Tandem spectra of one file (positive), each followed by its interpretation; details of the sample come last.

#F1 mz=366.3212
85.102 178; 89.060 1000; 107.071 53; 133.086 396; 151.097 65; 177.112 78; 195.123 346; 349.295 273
C19H44NO5+; most likely C19H40O5 as [M+NH4]+. No structure assigned. Class: Organooxygen compounds. Observed at 10.6 min.
Ranked candidates for C19H40O5 [M+NH4]+: 2-[2-[2-(2-undecoxyethoxy)ethoxy]ethoxy]ethanol, CCCCCCCCCCCOCCOCCOCCOCCO, p=49% | not listed, p=51%

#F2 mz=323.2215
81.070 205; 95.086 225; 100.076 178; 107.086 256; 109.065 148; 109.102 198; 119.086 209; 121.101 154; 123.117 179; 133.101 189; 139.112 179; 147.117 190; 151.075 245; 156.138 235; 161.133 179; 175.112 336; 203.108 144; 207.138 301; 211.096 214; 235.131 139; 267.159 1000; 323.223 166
The ion is C19H31O4+. Observed at 10.6 min.

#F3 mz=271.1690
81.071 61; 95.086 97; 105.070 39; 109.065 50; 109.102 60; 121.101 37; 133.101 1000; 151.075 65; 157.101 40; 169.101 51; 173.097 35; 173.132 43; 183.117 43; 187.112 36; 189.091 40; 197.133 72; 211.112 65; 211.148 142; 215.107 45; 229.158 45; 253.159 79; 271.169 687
The ion is C18H23O2+. Observed at 10.6 min.

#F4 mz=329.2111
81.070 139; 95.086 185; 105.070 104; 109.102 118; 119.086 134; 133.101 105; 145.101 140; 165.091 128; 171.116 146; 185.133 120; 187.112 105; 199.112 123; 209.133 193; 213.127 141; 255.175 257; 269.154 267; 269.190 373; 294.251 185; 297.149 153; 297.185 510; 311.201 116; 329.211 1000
The ion is C21H29O3+. Observed at 10.6 min.

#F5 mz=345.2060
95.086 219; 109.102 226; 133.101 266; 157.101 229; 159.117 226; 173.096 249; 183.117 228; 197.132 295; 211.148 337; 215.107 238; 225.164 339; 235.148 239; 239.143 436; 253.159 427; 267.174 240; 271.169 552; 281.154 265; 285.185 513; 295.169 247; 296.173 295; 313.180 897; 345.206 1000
The ion is C21H29O4+. Observed at 10.6 min.

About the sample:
Source given for the study: environmental samples
Mass spectrometer: Q Exactive
Run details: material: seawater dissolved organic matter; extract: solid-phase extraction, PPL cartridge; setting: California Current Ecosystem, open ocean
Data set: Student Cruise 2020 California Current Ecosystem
